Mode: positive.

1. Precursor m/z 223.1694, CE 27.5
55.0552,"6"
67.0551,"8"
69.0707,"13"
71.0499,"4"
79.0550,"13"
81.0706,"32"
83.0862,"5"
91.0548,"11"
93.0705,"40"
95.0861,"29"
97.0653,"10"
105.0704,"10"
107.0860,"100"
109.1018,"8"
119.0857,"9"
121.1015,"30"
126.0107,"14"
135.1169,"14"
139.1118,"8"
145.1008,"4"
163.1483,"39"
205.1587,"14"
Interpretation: Composition C14H23O2+; not identified further.
Assigned peaks: 205.1587 C14H21O+ loss of H2O; 163.1483 C12H19+ loss of C2H4O2; 145.1008 C11H13+ loss of C3H10O2; 139.1118 C9H15O+ loss of C5H8O; 135.1169 C10H15+ loss of C4H8O2; 121.1015 C9H13+; 119.0857 C9H11+; 109.1018 C8H13+; 107.0860 C8H11+; 105.0704 C8H9+; 97.0653 C6H9O+; 95.0861 C7H11+; 93.0705 C7H9+; 91.0548 C7H7+; 83.0862 C6H11+; 81.0706 C6H9+; 79.0550 C6H7+; 71.0499 C4H7O+; 69.0707 C5H9+; 67.0551 C5H7+; 55.0552 C4H7+

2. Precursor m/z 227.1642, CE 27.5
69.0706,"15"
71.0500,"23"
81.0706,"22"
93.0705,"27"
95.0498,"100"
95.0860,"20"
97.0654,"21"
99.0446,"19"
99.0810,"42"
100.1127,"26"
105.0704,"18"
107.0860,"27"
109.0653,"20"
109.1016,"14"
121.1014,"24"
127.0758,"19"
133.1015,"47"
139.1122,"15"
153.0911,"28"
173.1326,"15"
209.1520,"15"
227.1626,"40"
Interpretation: Ion C13H23O3+, likely [M+H]+ of C13H22O3; structure open.
Assigned peaks: 227.1626 precursor; 173.1326 C13H17+ loss of 3 H2O; 153.0911 C9H13O2+ loss of C4H10O; 139.1122 C9H15O+ loss of C4H8O2; 133.1015 C10H13+ loss of C3H10O3; 127.0758 C7H11O2+; 121.1014 C9H13+; 109.1016 C8H13+; 109.0653 C7H9O+; 107.0860 C8H11+; 105.0704 C8H9+; 99.0810 C6H11O+; 99.0446 C5H7O2+; 97.0654 C6H9O+; 95.0860 C7H11+; 95.0498 C6H7O+; 93.0705 C7H9+; 81.0706 C6H9+; 71.0500 C4H7O+; 69.0706 C5H9+

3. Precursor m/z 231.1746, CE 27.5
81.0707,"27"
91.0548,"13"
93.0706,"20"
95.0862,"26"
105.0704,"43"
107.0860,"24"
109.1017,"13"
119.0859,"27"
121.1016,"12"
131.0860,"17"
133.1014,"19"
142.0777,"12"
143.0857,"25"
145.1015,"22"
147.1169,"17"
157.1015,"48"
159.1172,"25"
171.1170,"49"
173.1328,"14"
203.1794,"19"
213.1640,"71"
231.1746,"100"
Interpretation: Composition C16H23O+; not identified further.
Assigned peaks: 231.1746 precursor; 213.1640 C16H21+ loss of H2O; 203.1794 C15H23+ loss of CO; 173.1328 C13H17+ loss of C3H6O; 171.1170 C13H15+ loss of C3H8O; 159.1172 C12H15+ loss of C4H8O; 157.1015 C12H13+ loss of C4H10O; 147.1169 C11H15+ loss of C5H8O; 145.1015 C11H13+ loss of C5H10O; 143.0857 C11H11+ loss of C5H12O; 142.0777 C11H10+•; 133.1014 C10H13+ loss of C6H10O; 131.0860 C10H11+; 121.1016 C9H13+; 119.0859 C9H11+; 109.1017 C8H13+; 107.0860 C8H11+; 105.0704 C8H9+; 95.0862 C7H11+; 93.0706 C7H9+; 91.0548 C7H7+; 81.0707 C6H9+

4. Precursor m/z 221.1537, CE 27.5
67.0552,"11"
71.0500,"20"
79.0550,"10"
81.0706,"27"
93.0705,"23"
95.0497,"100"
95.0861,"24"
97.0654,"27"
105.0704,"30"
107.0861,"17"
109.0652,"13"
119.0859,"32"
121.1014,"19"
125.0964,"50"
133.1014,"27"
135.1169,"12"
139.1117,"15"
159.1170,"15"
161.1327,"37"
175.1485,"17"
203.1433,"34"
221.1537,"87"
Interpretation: Composition C14H21O2+; not identified further.
Assigned peaks: 221.1537 precursor; 203.1433 C14H19O+ loss of H2O; 175.1485 C13H19+ loss of CH2O2; 161.1327 C12H17+ loss of C2H4O2; 159.1170 C12H15+ loss of C2H6O2; 139.1117 C9H15O+ loss of C5H6O; 135.1169 C10H15+ loss of C4H6O2; 133.1014 C10H13+ loss of C4H8O2; 125.0964 C8H13O+ loss of C6H8O; 121.1014 C9H13+; 119.0859 C9H11+; 109.0652 C7H9O+; 107.0861 C8H11+; 105.0704 C8H9+; 97.0654 C6H9O+; 95.0861 C7H11+; 95.0497 C6H7O+; 93.0705 C7H9+; 81.0706 C6H9+; 79.0550 C6H7+; 71.0500 C4H7O+; 67.0552 C5H7+

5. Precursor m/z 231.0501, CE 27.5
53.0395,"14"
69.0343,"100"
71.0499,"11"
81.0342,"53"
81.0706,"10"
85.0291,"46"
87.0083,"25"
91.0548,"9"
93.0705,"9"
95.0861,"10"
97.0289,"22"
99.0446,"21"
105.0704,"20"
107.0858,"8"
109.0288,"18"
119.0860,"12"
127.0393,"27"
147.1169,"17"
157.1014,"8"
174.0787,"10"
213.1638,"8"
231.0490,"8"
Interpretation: Composition C9H11O7+; not identified further.
Structure candidates, most likely first: O=C(O)CC(=O)OCC1OC(O)C(O)C(O)C1O as [M+H-2H2O]+: 44%; O=C1CC(=O)OC2C(O)C(O)OC(CO1)C2O as [M+H-H2O]+: 5%; other: 51%
Assigned peaks: 231.0490 precursor; 127.0393 C6H7O3+; 109.0288 C6H5O2+; 99.0446 C5H7O2+; 97.0289 C5H5O2+; 91.0548 C7H7+; 87.0083 C3H3O3+; 85.0291 C4H5O2+; 81.0706 C6H9+; 81.0342 C5H5O+; 71.0499 C4H7O+; 69.0343 C4H5O+; 53.0395 C4H5+

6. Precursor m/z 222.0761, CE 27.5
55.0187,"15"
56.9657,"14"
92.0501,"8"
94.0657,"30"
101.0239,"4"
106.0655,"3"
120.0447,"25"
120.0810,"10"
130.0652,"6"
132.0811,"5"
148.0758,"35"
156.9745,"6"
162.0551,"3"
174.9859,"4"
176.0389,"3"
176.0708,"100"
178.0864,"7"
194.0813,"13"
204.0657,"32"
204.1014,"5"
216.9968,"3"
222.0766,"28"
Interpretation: Ion C11H12NO4+, likely [M+H]+ of C11H11NO4; structure open.
Structure candidates for C11H11NO4 [M+H]+, most likely first: 5-anilino-2,5-dioxopentanoic acid, O=C(CCC(=O)C(=O)O)Nc1ccccc1: 43%; other: 57%
Assigned peaks: 222.0766 precursor; 204.0657 C11H10NO3+ loss of H2O; 194.0813 C10H12NO3+ loss of CO; 178.0864 C10H12NO2+ loss of CO2; 176.0708 C10H10NO2+ loss of CH2O2; 148.0758 C9H10NO+ loss of C2H2O3; 132.0811 C9H10N+ loss of C2H2O4; 130.0652 C9H8N+ loss of C2H4O4; 120.0810 C8H10N+; 120.0447 C7H6NO+; 94.0657 C6H8N+; 92.0501 C6H6N+; 55.0187 C3H3O+

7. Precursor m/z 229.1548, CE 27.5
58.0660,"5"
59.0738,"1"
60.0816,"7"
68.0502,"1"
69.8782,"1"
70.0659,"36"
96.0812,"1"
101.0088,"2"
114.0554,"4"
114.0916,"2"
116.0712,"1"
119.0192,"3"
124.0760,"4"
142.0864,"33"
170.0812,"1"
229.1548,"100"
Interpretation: Composition C11H21N2O3+; not identified further.
Structure candidates for C11H20N2O3 [M]+, most likely first: Tmap, CC(C(=O)N1CCCC1C(=O)[O-])[N+](C)(C)C: 30%; other: 70%
Assigned peaks: 229.1548 precursor; 170.0812 C8H12NO3+ loss of C3H9N; 142.0864 C7H12NO2+ loss of C4H9NO; 124.0760 C7H10NO+; 114.0916 C6H12NO+; 114.0554 C5H8NO2+; 96.0812 C6H10N+; 70.0659 C4H8N+; 60.0816 C3H10N+; 58.0660 C3H8N+

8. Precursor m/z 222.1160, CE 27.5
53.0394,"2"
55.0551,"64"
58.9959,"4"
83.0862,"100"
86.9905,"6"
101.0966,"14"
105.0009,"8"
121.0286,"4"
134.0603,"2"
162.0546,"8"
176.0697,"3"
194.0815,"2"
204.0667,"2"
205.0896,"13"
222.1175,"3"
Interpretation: Composition C9H20NO3S+; not identified further.
Assigned peaks: 222.1175 precursor; 205.0896 C9H17O3S+ loss of NH3; 105.0009 C3H5O2S+; 101.0966 C6H13O+; 86.9905 C3H3OS+; 83.0862 C6H11+; 55.0551 C4H7+

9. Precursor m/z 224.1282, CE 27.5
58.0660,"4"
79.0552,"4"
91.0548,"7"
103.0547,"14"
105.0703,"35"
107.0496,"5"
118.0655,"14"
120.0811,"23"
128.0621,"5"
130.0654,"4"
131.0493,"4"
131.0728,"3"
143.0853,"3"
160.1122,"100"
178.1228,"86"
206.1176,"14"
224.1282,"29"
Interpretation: Composition C12H18NO3+; not identified further.
Assigned peaks: 224.1282 precursor; 206.1176 C12H16NO2+ loss of H2O; 178.1228 C11H16NO+ loss of CH2O2; 160.1122 C11H14N+ loss of CH2O2 + H2O; 120.0811 C8H10N+; 118.0655 C8H8N+; 107.0496 C7H7O+; 105.0703 C8H9+; 103.0547 C8H7+; 91.0548 C7H7+; 79.0552 C6H7+

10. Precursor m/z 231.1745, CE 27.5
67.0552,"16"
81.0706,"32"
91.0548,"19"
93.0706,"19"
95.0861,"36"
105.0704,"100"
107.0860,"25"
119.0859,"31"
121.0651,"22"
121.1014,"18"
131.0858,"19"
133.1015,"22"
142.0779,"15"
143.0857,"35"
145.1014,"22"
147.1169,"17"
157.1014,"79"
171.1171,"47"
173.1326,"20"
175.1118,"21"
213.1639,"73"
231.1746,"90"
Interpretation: Composition C16H23O+; not identified further.
Assigned peaks: 231.1746 precursor; 213.1639 C16H21+ loss of H2O; 175.1118 C12H15O+ loss of C4H8; 173.1326 C13H17+ loss of C3H6O; 171.1171 C13H15+ loss of C3H8O; 157.1014 C12H13+ loss of C4H10O; 147.1169 C11H15+ loss of C5H8O; 145.1014 C11H13+ loss of C5H10O; 143.0857 C11H11+ loss of C5H12O; 142.0779 C11H10+•; 133.1015 C10H13+ loss of C6H10O; 131.0858 C10H11+; 121.1014 C9H13+; 121.0651 C8H9O+; 119.0859 C9H11+; 107.0860 C8H11+; 105.0704 C8H9+; 95.0861 C7H11+; 93.0706 C7H9+; 91.0548 C7H7+; 81.0706 C6H9+; 67.0552 C5H7+

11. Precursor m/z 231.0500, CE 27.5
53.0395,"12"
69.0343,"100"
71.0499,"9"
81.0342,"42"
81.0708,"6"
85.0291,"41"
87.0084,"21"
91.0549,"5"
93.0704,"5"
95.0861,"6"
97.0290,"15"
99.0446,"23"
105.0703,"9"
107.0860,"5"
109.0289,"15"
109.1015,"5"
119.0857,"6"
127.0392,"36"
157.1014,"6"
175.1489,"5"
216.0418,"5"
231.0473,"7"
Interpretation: Composition C9H11O7+; not identified further.
Structure candidates, most likely first: O=C(O)CC(=O)OCC1OC(O)C(O)C(O)C1O as [M+H-2H2O]+: 44%; O=C1CC(=O)OC2C(O)C(O)OC(CO1)C2O as [M+H-H2O]+: 5%; other: 51%
Assigned peaks: 127.0392 C6H7O3+; 109.0289 C6H5O2+; 99.0446 C5H7O2+; 97.0290 C5H5O2+; 91.0549 C7H7+; 87.0084 C3H3O3+; 85.0291 C4H5O2+; 81.0708 C6H9+; 81.0342 C5H5O+; 71.0499 C4H7O+; 69.0343 C4H5O+; 53.0395 C4H5+

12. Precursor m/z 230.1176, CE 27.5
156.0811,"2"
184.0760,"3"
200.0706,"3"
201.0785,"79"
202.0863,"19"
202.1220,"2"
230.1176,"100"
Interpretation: Ion C14H16NO2+, likely [M+H]+ of C14H15NO2; structure open.
Assigned peaks: 230.1176 precursor; 202.0863 C12H12NO2+ loss of C2H4; 201.0785 C12H11NO2+•; 200.0706 C12H10NO2+ loss of C2H6

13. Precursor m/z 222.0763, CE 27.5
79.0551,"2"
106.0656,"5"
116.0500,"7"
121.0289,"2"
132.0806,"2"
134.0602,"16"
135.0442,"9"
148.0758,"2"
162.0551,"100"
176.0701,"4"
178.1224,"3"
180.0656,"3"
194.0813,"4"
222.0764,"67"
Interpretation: Ion C11H12NO4+, likely [M+H]+ of C11H11NO4; structure open.
Structure candidates for C11H11NO4 [M+H]+, most likely first: Methyl 5-hydroxyoxindole-3-acetate, COC(=O)CC1C(=O)Nc2ccc(O)cc21: 11%; 3,5-dihydroxy-3-(2-oxopropyl)-1H-indol-2-one, CC(=O)CC1(O)C(=O)Nc2ccc(O)cc21: 5%; other: 84%
Assigned peaks: 222.0764 precursor; 176.0701 C10H10NO2+ loss of CH2O2; 162.0551 C9H8NO2+ loss of C2H4O2; 135.0442 C8H7O2+ loss of C3H5NO2; 134.0602 C8H8NO+ loss of C3H4O3; 116.0500 C8H6N+; 106.0656 C7H8N+

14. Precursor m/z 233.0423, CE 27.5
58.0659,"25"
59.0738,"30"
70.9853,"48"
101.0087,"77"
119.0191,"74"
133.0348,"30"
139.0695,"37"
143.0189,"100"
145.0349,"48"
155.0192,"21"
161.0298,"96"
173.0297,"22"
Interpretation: Unassigned.

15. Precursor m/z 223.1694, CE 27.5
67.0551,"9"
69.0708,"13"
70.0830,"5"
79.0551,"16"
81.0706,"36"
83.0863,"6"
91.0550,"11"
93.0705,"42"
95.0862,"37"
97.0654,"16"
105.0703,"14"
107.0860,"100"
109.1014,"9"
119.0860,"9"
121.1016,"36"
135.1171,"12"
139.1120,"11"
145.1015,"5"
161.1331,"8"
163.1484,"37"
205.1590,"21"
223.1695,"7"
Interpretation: Composition C14H23O2+; not identified further.
Assigned peaks: 223.1695 precursor; 205.1590 C14H21O+ loss of H2O; 163.1484 C12H19+ loss of C2H4O2; 161.1331 C12H17+ loss of C2H6O2; 145.1015 C11H13+ loss of C3H10O2; 139.1120 C9H15O+ loss of C5H8O; 135.1171 C10H15+ loss of C4H8O2; 121.1016 C9H13+; 119.0860 C9H11+; 109.1014 C8H13+; 107.0860 C8H11+; 105.0703 C8H9+; 97.0654 C6H9O+; 95.0862 C7H11+; 93.0705 C7H9+; 91.0550 C7H7+; 83.0863 C6H11+; 81.0706 C6H9+; 79.0551 C6H7+; 69.0708 C5H9+; 67.0551 C5H7+

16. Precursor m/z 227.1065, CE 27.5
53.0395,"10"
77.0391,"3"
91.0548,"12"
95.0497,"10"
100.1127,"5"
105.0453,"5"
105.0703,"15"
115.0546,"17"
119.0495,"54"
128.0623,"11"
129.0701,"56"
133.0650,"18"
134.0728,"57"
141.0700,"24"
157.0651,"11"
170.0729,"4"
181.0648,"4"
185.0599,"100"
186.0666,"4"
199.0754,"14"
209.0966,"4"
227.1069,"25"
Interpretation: Composition C15H15O2+; not identified further.
Assigned peaks: 227.1069 precursor; 199.0754 C13H11O2+ loss of C2H4; 185.0599 C12H9O2+ loss of C3H6; 157.0651 C11H9O+ loss of C4H6O; 141.0700 C11H9+ loss of C4H6O2; 134.0728 C9H10O+•; 133.0650 C9H9O+ loss of C6H6O; 129.0701 C10H9+ loss of C5H6O2; 128.0623 C10H8+•; 119.0495 C8H7O+; 115.0546 C9H7+; 105.0703 C8H9+; 95.0497 C6H7O+; 91.0548 C7H7+; 53.0395 C4H5+

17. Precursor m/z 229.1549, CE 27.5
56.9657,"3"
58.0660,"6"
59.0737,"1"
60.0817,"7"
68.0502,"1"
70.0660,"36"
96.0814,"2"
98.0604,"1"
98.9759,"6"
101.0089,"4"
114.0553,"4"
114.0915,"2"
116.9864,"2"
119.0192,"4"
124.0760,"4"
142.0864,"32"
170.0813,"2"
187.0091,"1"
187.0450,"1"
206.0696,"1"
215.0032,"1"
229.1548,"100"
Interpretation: Composition C11H21N2O3+; not identified further.
Structure candidates for C11H20N2O3 [M]+, most likely first: Tmap, CC(C(=O)N1CCCC1C(=O)[O-])[N+](C)(C)C: 30%; other: 70%
Assigned peaks: 229.1548 precursor; 170.0813 C8H12NO3+ loss of C3H9N; 142.0864 C7H12NO2+ loss of C4H9NO; 124.0760 C7H10NO+; 114.0915 C6H12NO+; 114.0553 C5H8NO2+; 96.0814 C6H10N+; 70.0660 C4H8N+; 60.0817 C3H10N+; 58.0660 C3H8N+

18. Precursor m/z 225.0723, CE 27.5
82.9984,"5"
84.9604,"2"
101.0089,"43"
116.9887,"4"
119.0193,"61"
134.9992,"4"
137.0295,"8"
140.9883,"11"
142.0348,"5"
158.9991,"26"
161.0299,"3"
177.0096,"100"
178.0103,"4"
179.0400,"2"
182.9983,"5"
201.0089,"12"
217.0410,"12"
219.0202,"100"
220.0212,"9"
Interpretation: Not annotated.

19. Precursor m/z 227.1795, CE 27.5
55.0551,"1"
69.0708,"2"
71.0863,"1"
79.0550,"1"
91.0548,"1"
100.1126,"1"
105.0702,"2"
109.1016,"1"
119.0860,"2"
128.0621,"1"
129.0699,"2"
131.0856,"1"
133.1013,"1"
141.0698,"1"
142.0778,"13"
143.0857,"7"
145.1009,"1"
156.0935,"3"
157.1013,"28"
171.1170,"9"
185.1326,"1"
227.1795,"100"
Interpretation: Composition C17H23+; not identified further.
Assigned peaks: 227.1795 precursor; 185.1326 C14H17+ loss of C3H6; 171.1170 C13H15+ loss of C4H8; 157.1013 C12H13+ loss of C5H10; 143.0857 C11H11+ loss of C6H12; 142.0778 C11H10+•; 141.0698 C11H9+ loss of C6H14; 131.0856 C10H11+ loss of C7H12; 129.0699 C10H9+ loss of C7H14; 119.0860 C9H11+; 109.1016 C8H13+; 105.0702 C8H9+; 69.0708 C5H9+; 55.0551 C4H7+

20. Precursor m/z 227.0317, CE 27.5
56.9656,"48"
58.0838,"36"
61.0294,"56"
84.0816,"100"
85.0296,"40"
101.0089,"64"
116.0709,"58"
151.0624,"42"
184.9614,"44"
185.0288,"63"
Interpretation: Not annotated.

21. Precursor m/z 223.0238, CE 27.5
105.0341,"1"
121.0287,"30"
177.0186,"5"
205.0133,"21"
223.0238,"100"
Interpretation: Ion C10H7O6+, likely [M+H]+ of C10H6O6; structure open. Likely class: Coumarins and derivatives.
Structure candidates for C10H6O6 [M+H]+, most likely first: 6,7-dihydroxy-2-oxochromene-3-carboxylic acid, O=C(O)c1cc2cc(O)c(O)cc2oc1=O: 13%; 7,8-dihydroxy-2-oxochromene-3-carboxylic acid, O=C(O)c1cc2ccc(O)c(O)c2oc1=O: 5%; 5,7-dihydroxy-2-oxochromene-3-carboxylic acid, O=C(O)c1cc2c(O)cc(O)cc2oc1=O: 3%; other: 79%
Assigned peaks: 223.0238 precursor; 177.0186 C9H5O4+ loss of CH2O2; 121.0287 C7H5O2+

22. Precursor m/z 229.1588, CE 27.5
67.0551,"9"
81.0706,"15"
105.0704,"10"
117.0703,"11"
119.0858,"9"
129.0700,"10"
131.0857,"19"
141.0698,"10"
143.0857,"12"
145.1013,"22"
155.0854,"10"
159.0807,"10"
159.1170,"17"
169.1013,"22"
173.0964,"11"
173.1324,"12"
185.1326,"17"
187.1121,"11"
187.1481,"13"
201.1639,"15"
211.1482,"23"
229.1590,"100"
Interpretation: Composition C16H21O+; not identified further.
Assigned peaks: 229.1590 precursor; 211.1482 C16H19+ loss of H2O; 201.1639 C15H21+ loss of CO; 187.1481 C14H19+ loss of C2H2O; 187.1121 C13H15O+ loss of C3H6; 185.1326 C14H17+ loss of C2H4O; 173.1324 C13H17+ loss of C3H4O; 173.0964 C12H13O+ loss of C4H8; 169.1013 C13H13+ loss of C3H8O; 159.1170 C12H15+ loss of C4H6O; 159.0807 C11H11O+ loss of C5H10; 155.0854 C12H11+ loss of C4H10O; 145.1013 C11H13+ loss of C5H8O; 143.0857 C11H11+ loss of C5H10O; 141.0698 C11H9+ loss of C5H12O; 131.0857 C10H11+ loss of C6H10O; 129.0700 C10H9+; 119.0858 C9H11+; 117.0703 C9H9+; 105.0704 C8H9+; 81.0706 C6H9+; 67.0551 C5H7+

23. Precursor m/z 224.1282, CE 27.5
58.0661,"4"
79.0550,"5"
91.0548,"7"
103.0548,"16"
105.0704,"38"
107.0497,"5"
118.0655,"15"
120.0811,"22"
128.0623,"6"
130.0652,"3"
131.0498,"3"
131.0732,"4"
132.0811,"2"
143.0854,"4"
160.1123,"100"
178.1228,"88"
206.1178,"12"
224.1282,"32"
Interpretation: Composition C12H18NO3+; not identified further.
Assigned peaks: 224.1282 precursor; 206.1178 C12H16NO2+ loss of H2O; 178.1228 C11H16NO+ loss of CH2O2; 160.1123 C11H14N+ loss of CH2O2 + H2O; 143.0854 C11H11+ loss of CH7NO3; 120.0811 C8H10N+; 118.0655 C8H8N+; 107.0497 C7H7O+; 105.0704 C8H9+; 103.0548 C8H7+; 91.0548 C7H7+; 79.0550 C6H7+

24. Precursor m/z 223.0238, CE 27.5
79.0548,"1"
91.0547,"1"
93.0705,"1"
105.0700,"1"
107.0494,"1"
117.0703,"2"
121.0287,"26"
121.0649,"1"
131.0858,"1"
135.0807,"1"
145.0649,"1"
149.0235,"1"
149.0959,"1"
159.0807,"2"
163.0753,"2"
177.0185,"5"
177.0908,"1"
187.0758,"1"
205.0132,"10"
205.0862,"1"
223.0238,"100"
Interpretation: Ion C10H7O6+, likely [M+H]+ of C10H6O6; structure open.
Structure candidates for C10H6O6 [M+H]+, most likely first: 6,7-dihydroxy-2-oxochromene-3-carboxylic acid, O=C(O)c1cc2cc(O)c(O)cc2oc1=O: 12%; 7,8-dihydroxy-2-oxochromene-3-carboxylic acid, O=C(O)c1cc2ccc(O)c(O)c2oc1=O: 5%; 5,7-dihydroxy-2-oxochromene-3-carboxylic acid, O=C(O)c1cc2c(O)cc(O)cc2oc1=O: 3%; other: 80%
Assigned peaks: 223.0238 precursor; 177.0185 C9H5O4+ loss of CH2O2; 149.0235 C8H5O3+ loss of C2H2O3; 121.0287 C7H5O2+; 91.0547 C7H7+

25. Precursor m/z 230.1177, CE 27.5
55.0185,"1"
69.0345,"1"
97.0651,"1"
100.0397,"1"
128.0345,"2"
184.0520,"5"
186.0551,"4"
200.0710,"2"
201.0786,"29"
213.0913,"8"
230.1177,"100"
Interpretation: Ion C14H16NO2+, likely [M+H]+ of C14H15NO2; structure open.
Structure candidates for C14H15NO2 [M+H]+, most likely first: 2-amino-3-butan-2-ylnaphthalene-1,4-dione, CCC(C)C1=C(N)C(=O)c2ccccc2C1=O: 8%; 6-(diethylamino)naphthalene-1,4-dione, CCN(CC)c1ccc2c(c1)C(=O)C=CC2=O: 4%; other: 88%
Assigned peaks: 230.1177 precursor; 213.0913 C14H13O2+ loss of NH3; 201.0786 C12H11NO2+•; 200.0710 C12H10NO2+ loss of C2H6; 186.0551 C11H8NO2+ loss of C3H8; 184.0520 C12H8O2+•

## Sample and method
Organism listed for the study: Adiantum capillus-veneris
Instrument: Q Exactive
Study: Reference metabolome of Adiantum capillus-veneris, several tissues, redundant spectra removed
